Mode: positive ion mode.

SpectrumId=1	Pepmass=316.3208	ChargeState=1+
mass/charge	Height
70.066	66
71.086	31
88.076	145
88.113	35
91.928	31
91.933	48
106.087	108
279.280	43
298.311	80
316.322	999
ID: Composition C19H42NO2+; not identified further. RT 3.3 min.
Assigned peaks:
- 70.066 C4H8N+
- 71.086 C5H11+
- 88.076 C4H10NO+
- 88.113 C5H14N+
- 106.087 C4H12NO2+
- 298.311 C19H40NO+ (H2O lost)
- 316.322 precursor
Chance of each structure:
- 2-[2-hydroxyethyl(pentadecyl)amino]ethanol, CCCCCCCCCCCCCCCN(CCO)CCO as [M+H]+ 0.53
- FA 19:0, CCCCCCCCCCCCCCCCCCC(=O)O as [M+NH4]+ 0.04
- something else 0.43

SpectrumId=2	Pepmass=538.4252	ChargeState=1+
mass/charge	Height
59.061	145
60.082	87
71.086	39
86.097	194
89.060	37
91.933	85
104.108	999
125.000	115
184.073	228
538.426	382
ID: Composition C28H61NO6P+; not identified further. Likely class: Glycerophospholipids. RT 7.2 min.
Assigned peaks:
- 60.082 C3H10N+
- 86.097 C5H12N+
- 104.108 C5H14NO+
- 125.000 C2H6O4P+
- 538.426 precursor

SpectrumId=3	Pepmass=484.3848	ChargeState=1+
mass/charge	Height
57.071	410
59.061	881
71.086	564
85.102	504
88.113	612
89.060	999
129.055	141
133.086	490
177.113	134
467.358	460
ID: Composition C24H54NO8+; not identified further. RT 3.0 min.
Assigned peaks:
- 57.071 C4H9+
- 71.086 C5H11+
- 85.102 C6H13+
- 89.060 C4H9O2+
- 129.055 C6H9O3+
- 133.086 C6H13O3+
- 177.113 C8H17O4+
- 467.358 C24H51O8+ (NH3 lost)

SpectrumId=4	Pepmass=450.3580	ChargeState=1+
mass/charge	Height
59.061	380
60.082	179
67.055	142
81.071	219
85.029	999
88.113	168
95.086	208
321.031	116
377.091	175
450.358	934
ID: Composition C27H48NO4+; not identified further. Likely class: Fatty Acyls. RT 3.5 min.
Assigned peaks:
- 60.082 C3H10N+
- 67.055 C5H7+
- 81.071 C6H9+
- 85.029 C4H5O2+
- 88.113 C5H14N+
- 95.086 C7H11+
- 450.358 precursor

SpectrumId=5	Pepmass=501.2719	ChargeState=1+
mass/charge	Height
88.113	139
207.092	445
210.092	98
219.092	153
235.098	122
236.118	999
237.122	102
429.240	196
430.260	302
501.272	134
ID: Likely formula C27H32N8O2 ([M+H]+, ion C27H33N8O2+). RT 2.0 min.
Assigned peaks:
- 88.113 C5H14N+
- 207.092 C14H11N2+
- 210.092 C14H12NO+
- 219.092 C15H11N2+
- 235.098 C14H11N4+
- 236.118 C15H14N3+
- 429.240 C25H29N6O+ (C2H4N2O lost)
- 430.260 C26H32N5O+ (CHN3O lost)
- 501.272 precursor

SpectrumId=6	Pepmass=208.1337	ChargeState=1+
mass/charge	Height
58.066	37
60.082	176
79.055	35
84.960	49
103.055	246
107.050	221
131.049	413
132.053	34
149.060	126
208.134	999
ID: Composition C12H18NO2+; not identified further. RT 1.7 min.
Assigned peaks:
- 58.066 C3H8N+
- 60.082 C3H10N+
- 79.055 C6H7+
- 103.055 C8H7+
- 107.050 C7H7O+
- 131.049 C9H7O+ (C3H11NO lost)
- 149.060 C9H9O2+ (C3H9N lost)
- 208.134 precursor

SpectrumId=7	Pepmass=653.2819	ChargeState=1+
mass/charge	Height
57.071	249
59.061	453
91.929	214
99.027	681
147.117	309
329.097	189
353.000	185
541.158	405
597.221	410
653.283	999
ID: The ion is best explained as C36H40F3N2O6+. RT 5.1 min.
Assigned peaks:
- 57.071 C4H9+
- 59.061 C2H7N2+
- 99.027 C2H5F2O2+
- 147.117 C11H15+
- 541.158 C28H24F3N2O6+
- 597.221 C32H32F3N2O6+ (C4H8 lost)
- 653.283 precursor

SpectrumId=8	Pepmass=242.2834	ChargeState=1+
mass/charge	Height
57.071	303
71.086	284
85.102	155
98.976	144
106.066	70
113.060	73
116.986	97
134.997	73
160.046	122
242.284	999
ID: Composition C16H36N+; not identified further. RT 4.2 min.
Assigned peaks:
- 57.071 C4H9+
- 71.086 C5H11+
- 85.102 C6H13+
- 242.284 precursor

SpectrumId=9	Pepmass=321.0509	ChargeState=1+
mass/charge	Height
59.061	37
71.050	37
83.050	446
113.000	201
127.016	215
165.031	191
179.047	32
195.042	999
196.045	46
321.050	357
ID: No confident match or formula. RT 1.6 min.

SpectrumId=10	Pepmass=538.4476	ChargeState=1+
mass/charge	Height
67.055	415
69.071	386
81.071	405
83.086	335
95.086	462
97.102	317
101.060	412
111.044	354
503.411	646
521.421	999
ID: Tentative composition C32H60NO5+. RT 6.7 min.
Assigned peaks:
- 67.055 C5H7+
- 69.071 C5H9+
- 81.071 C6H9+
- 83.086 C6H11+
- 95.086 C7H11+
- 97.102 C7H13+
- 101.060 C5H9O2+
- 111.044 C6H7O2+
- 503.411 C32H55O4+ (H2O + NH3 lost)
- 521.421 C32H57O5+ (NH3 lost)

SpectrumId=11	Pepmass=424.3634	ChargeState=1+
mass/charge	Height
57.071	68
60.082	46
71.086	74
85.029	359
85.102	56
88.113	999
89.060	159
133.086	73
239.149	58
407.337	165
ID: Composition C22H50NO6+; not identified further. Likely class: Organooxygen compounds. RT 3.5 min.
Assigned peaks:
- 57.071 C4H9+
- 71.086 C5H11+
- 85.029 C4H5O2+
- 85.102 C6H13+
- 239.149 C10H23O6+
- 407.337 C22H47O6+ (NH3 lost)

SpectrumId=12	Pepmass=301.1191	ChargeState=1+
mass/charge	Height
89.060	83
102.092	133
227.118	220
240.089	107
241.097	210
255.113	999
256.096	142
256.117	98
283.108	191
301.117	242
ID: Composition C16H17N2O4+; not identified further. RT 1.7 min.
Assigned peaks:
- 227.118 C14H15N2O+ (C2H2O3 lost)
- 241.097 C14H13N2O2+ (C2H4O2 lost)
- 255.113 C15H15N2O2+ (CH2O2 lost)
- 256.096 C15H14NO3+ (CH3NO lost)
- 283.108 C16H15N2O3+ (H2O lost)
- 301.117 precursor

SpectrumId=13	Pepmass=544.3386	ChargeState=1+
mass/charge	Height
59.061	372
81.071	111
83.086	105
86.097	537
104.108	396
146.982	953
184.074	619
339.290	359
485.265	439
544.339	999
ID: Composition C26H52NNaO7P+; not identified further. RT 3.8 min.
Assigned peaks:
- 81.071 C6H9+
- 83.086 C6H11+
- 86.097 C5H12N+
- 104.108 C5H14NO+
- 146.982 C2H5NaO4P+
- 485.265 C23H43NaO7P+ (C3H9N lost)
- 544.339 precursor

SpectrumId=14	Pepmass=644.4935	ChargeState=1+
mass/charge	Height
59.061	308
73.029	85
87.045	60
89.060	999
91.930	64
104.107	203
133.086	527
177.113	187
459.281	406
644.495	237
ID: Composition C32H70NO11+; not identified further. RT 3.5 min.
Assigned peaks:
- 73.029 C3H5O2+
- 87.045 C4H7O2+
- 89.060 C4H9O2+
- 133.086 C6H13O3+
- 177.113 C8H17O4+
- 459.281 C20H43O11+
- 644.495 precursor

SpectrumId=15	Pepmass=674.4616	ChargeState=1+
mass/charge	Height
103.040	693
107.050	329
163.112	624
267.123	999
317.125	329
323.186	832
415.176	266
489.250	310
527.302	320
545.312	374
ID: Likely formula C39H60O8 ([M+NH4]+, ion C39H64NO8+). RT 4.2 min.
Assigned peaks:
- 103.040 C4H7O3+
- 107.050 C7H7O+
- 163.112 C11H15O+
- 267.123 C14H19O5+
- 317.125 C14H21O8+
- 323.186 C18H27O5+
- 489.250 C27H37O8+
- 545.312 C31H45O8+
Chance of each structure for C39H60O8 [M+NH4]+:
- CC(C)(C)c1cc(CCC(=O)OCC(CO)(CO)COC(=O)CCc2cc(C(C)(C)C)c(O)c(C(C)(C)C)c2)cc(C(C)(C)C)c1O 0.48
- something else 0.52

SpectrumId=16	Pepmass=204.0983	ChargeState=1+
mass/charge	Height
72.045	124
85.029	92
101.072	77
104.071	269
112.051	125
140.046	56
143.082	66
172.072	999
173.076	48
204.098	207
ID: Composition C7H14N3O4+; not identified further. RT 1.7 min.
Assigned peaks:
- 72.045 C3H6NO+
- 85.029 C4H5O2+
- 101.072 C4H9N2O+
- 104.071 C4H10NO2+
- 112.051 C4H6N3O+ (C3H8O3 lost)
- 140.046 C5H6N3O2+ (C2H8O2 lost)
- 143.082 C6H11N2O2+ (CH3NO2 lost)
- 172.072 C6H10N3O3+ (CH4O lost)
- 204.098 precursor

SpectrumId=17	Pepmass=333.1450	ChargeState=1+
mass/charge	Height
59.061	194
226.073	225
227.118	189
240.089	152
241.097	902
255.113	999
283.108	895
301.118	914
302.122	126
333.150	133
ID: Likely formula C17H20N2O5 ([M+H]+, ion C17H21N2O5+). RT 1.8 min.
Assigned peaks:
- 59.061 C2H7N2+
- 226.073 C10H12NO5+
- 227.118 C14H15N2O+
- 240.089 C11H14NO5+ (C6H7N lost)
- 241.097 C14H13N2O2+ (C3H8O3 lost)
- 255.113 C15H15N2O2+ (C2H6O3 lost)
- 283.108 C16H15N2O3+ (CH6O2 lost)
- 301.118 C16H17N2O4+ (CH4O lost)
- 333.150 precursor

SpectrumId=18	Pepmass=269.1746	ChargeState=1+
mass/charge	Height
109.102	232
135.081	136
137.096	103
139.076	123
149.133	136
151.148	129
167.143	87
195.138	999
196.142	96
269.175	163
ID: Likely formula C15H24O4 ([M+H]+, ion C15H25O4+). RT 2.3 min.
Assigned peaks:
- 109.102 C8H13+
- 135.081 C9H11O+
- 137.096 C9H13O+
- 139.076 C8H11O2+
- 149.133 C11H17+
- 151.148 C11H19+
- 167.143 C11H19O+
- 195.138 C12H19O2+ (C3H6O2 lost)
- 269.175 precursor

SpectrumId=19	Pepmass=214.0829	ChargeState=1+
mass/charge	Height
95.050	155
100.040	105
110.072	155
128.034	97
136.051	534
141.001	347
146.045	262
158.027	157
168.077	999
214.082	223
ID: Likely formula C8H11N3O4 ([M+H]+, ion C8H12N3O4+). RT 1.6 min.
Assigned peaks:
- 95.050 C6H7O+
- 100.040 C4H6NO2+
- 110.072 C5H8N3+
- 128.034 C5H6NO3+ (C3H6N2O lost)
- 136.051 C6H6N3O+ (C2H6O3 lost)
- 146.045 C5H8NO4+ (C3H4N2 lost)
- 168.077 C7H10N3O2+ (CH2O2 lost)
- 214.082 precursor
Chance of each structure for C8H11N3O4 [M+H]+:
- 3-(1H-imidazol-5-yl)-2-(methoxycarbonylamino)propanoic acid, COC(=O)NC(Cc1cnc[nH]1)C(=O)O 0.23
- 2-(methoxycarbonylamino)-3-pyrazol-1-ylpropanoic acid, COC(=O)NC(Cn1cccn1)C(=O)O 0.05
- something else 0.72

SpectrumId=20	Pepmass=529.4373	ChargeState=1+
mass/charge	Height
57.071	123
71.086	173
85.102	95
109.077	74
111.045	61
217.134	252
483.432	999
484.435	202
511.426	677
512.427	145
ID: Tentative composition C33H57N2O3+. Another ion of the same compound would help confirm this. RT 6.7 min.
Assigned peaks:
- 57.071 C4H9+
- 71.086 C5H11+
- 85.102 C6H13+
- 109.077 C6H9N2+
- 111.045 C6H7O2+
- 217.134 C13H17N2O+
- 483.432 C32H55N2O+ (CH2O2 lost)
- 511.426 C33H55N2O2+ (H2O lost)

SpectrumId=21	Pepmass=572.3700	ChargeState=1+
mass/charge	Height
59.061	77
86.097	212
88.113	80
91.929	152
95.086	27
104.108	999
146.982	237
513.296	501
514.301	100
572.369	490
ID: Composition C28H56NNaO7P+; not identified further. RT 5.0 min.
Assigned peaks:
- 86.097 C5H12N+
- 88.113 C5H14N+
- 104.108 C5H14NO+
- 146.982 C2H5NaO4P+
- 513.296 C25H47NaO7P+ (C3H9N lost)
- 572.369 precursor

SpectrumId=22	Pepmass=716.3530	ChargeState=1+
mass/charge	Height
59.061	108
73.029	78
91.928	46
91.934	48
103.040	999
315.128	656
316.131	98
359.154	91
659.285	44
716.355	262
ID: Formula C39H44F3N7O3 ([M+H]+), rings plus double bonds: 20. No structure assigned. RT 4.1 min.
Assigned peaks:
- 59.061 C2H7N2+
- 73.029 C3H5O2+
- 103.040 C4H7O3+
- 716.355 precursor

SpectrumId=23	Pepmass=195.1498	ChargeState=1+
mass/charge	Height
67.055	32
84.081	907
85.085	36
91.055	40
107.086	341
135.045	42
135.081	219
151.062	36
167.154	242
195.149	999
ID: Composition C11H19N2O+; not identified further. RT 1.8 min.
Assigned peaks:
- 84.081 C5H10N+
- 91.055 C7H7+
- 107.086 C8H11+ (C3H8N2O lost)
- 135.081 C9H11O+ (C2H8N2 lost)
- 167.154 C10H19N2+ (CO lost)
- 195.149 precursor

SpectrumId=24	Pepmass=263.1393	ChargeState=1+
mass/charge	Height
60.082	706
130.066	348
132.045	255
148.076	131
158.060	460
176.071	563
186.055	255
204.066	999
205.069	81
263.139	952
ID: Composition C14H19N2O3+; not identified further. RT 1.6 min.
Assigned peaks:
- 60.082 C3H10N+
- 130.066 C9H8N+
- 132.045 C8H6NO+
- 148.076 C9H10NO+
- 158.060 C10H8NO+
- 176.071 C10H10NO2+ (C4H9NO lost)
- 186.055 C11H8NO2+ (C3H11NO lost)
- 204.066 C11H10NO3+ (C3H9N lost)
- 263.139 precursor
Chance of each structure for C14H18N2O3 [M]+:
- C[N+](C)(C)C(Cc1c[nH]c2ccc(O)cc12)C(=O)[O-] 0.30
- something else 0.70

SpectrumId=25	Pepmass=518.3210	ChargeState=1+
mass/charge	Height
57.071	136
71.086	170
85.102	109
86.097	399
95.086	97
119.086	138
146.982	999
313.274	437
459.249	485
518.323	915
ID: Composition C24H50NNaO7P+; not identified further. RT 3.6 min.
Assigned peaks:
- 57.071 C4H9+
- 71.086 C5H11+
- 85.102 C6H13+
- 86.097 C5H12N+
- 95.086 C7H11+
- 119.086 C9H11+
- 146.982 C2H5NaO4P+
- 313.274 C19H37O3+
- 459.249 C21H41NaO7P+ (C3H9N lost)
- 518.323 precursor

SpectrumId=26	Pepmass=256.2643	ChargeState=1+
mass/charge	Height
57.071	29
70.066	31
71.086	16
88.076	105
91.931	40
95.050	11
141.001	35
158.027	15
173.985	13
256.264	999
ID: Likely formula C16H33NO ([M+H]+, ion C16H34NO+). RT 2.7 min.
Assigned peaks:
- 57.071 C4H9+
- 70.066 C4H8N+
- 71.086 C5H11+
- 88.076 C4H10NO+
- 256.264 precursor
Chance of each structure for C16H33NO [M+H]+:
- 4-Dodecylmorpholine, CCCCCCCCCCCCN1CCOCC1 0.10
- Palmitamide, CCCCCCCCCCCCCCCC(N)=O 0.10
- something else 0.80

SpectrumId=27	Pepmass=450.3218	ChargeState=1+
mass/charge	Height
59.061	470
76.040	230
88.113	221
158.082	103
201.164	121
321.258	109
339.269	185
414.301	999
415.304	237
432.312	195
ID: [M+H]+ of C26H43NO5: Glycoursodeoxycholic acid, CC(CCC(=O)NCC(=O)O)C1CCC2C3C(O)CC4CC(O)CCC4(C)C3CCC12C, or an isomer much like it. RT 2.0 min.
Assigned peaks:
- 76.040 C2H6NO2+
- 88.113 C5H14N+
- 158.082 C7H12NO3+
- 201.164 C15H21+
- 321.258 C24H33+
- 339.269 C24H35O+
- 414.301 C26H40NO3+ (2 H2O lost)
- 432.312 C26H42NO4+ (H2O lost)
Chance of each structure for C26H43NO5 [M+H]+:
- glycodeoxycholic acid, CC(CCC(=O)NCC(=O)O)C1CCC2C3CCC4CC(O)CCC4(C)C3CC(O)C12C 0.30
- Glycoursodeoxycholic acid, CC(CCC(=O)NCC(=O)O)C1CCC2C3C(O)CC4CC(O)CCC4(C)C3CCC12C 0.11
- something else 0.59

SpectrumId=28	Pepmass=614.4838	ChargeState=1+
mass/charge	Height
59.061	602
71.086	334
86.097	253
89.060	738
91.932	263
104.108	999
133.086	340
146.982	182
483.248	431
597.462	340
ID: Composition C31H68NO10+; not identified further. RT 3.7 min.
Assigned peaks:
- 71.086 C5H11+
- 89.060 C4H9O2+
- 133.086 C6H13O3+
- 597.462 C31H65O10+ (NH3 lost)

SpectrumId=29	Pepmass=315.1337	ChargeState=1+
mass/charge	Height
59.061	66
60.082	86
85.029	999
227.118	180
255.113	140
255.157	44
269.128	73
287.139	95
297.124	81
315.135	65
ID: Likely formula C17H18N2O4 ([M+H]+, ion C17H19N2O4+). RT 2.0 min.
Assigned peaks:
- 59.061 C2H7N2+
- 60.082 C3H10N+
- 85.029 C4H5O2+
- 227.118 C14H15N2O+ (C3H4O3 lost)
- 255.113 C15H15N2O2+ (C2H4O2 lost)
- 269.128 C16H17N2O2+ (CH2O2 lost)
- 287.139 C16H19N2O3+ (CO lost)
- 297.124 C17H17N2O3+ (H2O lost)
- 315.135 precursor
Chance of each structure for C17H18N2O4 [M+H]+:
- C=CC1=C(C)C(=O)NC1=Cc1[nH]c(C=O)c(CCC(=O)O)c1C 0.08
- C=CC1=C(C)C(=Cc2[nH]c(C=O)c(CCC(=O)O)c2C)NC1=O 0.04
- something else 0.88

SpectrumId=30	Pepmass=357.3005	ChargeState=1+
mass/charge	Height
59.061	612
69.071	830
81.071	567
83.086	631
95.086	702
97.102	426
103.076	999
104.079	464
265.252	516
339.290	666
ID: Lipid MG 18:1 (C21H40O4, [M+H]+); chains and positions are not fixed. RT 2.9 min.
Assigned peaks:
- 69.071 C5H9+
- 81.071 C6H9+
- 83.086 C6H11+
- 95.086 C7H11+
- 97.102 C7H13+
- 103.076 C5H11O2+
- 265.252 C18H33O+ (C3H8O3 lost)
- 339.290 C21H39O3+ (H2O lost)

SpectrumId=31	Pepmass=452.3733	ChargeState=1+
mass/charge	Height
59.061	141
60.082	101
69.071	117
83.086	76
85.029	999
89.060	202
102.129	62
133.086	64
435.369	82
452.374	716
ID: Composition C27H50NO4+; not identified further. RT 4.3 min.
Assigned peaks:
- 60.082 C3H10N+
- 69.071 C5H9+
- 83.086 C6H11+
- 85.029 C4H5O2+
- 102.129 C6H16N+
- 452.374 precursor

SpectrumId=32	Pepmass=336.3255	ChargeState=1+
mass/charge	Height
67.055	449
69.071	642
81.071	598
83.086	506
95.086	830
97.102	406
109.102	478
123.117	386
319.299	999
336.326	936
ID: Composition C22H42NO+; not identified further. RT 6.8 min.
Assigned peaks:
- 67.055 C5H7+
- 69.071 C5H9+
- 81.071 C6H9+
- 83.086 C6H11+
- 95.086 C7H11+
- 97.102 C7H13+
- 109.102 C8H13+
- 123.117 C9H15+
- 319.299 C22H39O+ (NH3 lost)
- 336.326 precursor

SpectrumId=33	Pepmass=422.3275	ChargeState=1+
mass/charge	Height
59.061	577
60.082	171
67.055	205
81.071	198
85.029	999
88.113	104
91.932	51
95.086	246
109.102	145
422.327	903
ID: Composition C25H44NO4+; not identified further. RT 2.8 min.
Assigned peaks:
- 60.082 C3H10N+
- 67.055 C5H7+
- 81.071 C6H9+
- 85.029 C4H5O2+
- 88.113 C5H14N+
- 95.086 C7H11+
- 109.102 C8H13+
- 422.327 precursor

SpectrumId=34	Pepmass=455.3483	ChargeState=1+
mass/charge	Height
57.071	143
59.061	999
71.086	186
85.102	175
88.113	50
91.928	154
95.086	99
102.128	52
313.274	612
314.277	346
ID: Composition C25H47N2O5+; not identified further. Another ion of the same compound would help confirm this. RT 3.7 min.
Assigned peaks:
- 57.071 C4H9+
- 59.061 C2H7N2+
- 71.086 C5H11+
- 85.102 C6H13+
- 88.113 C5H14N+
- 95.086 C7H11+
- 102.128 C6H16N+
- 313.274 C19H37O3+

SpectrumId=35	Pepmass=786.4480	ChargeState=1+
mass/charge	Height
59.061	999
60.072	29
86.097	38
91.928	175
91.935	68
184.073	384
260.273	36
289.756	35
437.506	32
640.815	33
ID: Unknown. RT 7.0 min.

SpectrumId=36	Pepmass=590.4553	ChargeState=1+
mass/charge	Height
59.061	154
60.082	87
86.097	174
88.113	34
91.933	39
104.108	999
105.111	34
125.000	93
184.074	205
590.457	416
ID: Composition C32H65NO6P+; not identified further. RT 7.7 min.
Assigned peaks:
- 60.082 C3H10N+
- 86.097 C5H12N+
- 104.108 C5H14NO+
- 125.000 C2H6O4P+
- 590.457 precursor

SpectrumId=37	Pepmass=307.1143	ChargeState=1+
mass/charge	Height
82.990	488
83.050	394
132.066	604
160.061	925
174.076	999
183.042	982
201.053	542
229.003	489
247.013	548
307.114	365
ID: Likely formula C11H18N2O8 ([M+H]+, ion C11H19N2O8+). Likely class: Carboxylic acids and derivatives. RT 1.6 min.
Assigned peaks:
- 83.050 C5H7O+
- 132.066 C5H10NO3+
- 160.061 C6H10NO4+
- 174.076 C7H12NO4+
- 201.053 C7H9N2O5+
- 307.114 precursor
Chance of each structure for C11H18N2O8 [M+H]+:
- CC(C(=O)O)N(CCN(CC(=O)O)CC(=O)O)CC(=O)O 0.35
- CC(CN(CC(=O)O)CC(=O)O)N(CC(=O)O)CC(=O)O 0.09
- O=C(O)CN(CCCN(CC(=O)O)CC(=O)O)CC(=O)O 0.05
- something else 0.51

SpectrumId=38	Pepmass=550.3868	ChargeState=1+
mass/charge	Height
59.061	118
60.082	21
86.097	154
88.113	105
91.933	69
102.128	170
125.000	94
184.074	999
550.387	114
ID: Lipid LPC 20:1 (C28H56NO7P, [M+H]+); chains and positions are not fixed. RT 4.7 min.
Assigned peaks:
- 86.097 C5H12N+
- 88.113 C5H14N+
- 102.128 C6H16N+
- 125.000 C2H6O4P+
- 550.387 precursor

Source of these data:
Sample origin: Homo sapiens
Acquired on: Q-Exactive
Preparation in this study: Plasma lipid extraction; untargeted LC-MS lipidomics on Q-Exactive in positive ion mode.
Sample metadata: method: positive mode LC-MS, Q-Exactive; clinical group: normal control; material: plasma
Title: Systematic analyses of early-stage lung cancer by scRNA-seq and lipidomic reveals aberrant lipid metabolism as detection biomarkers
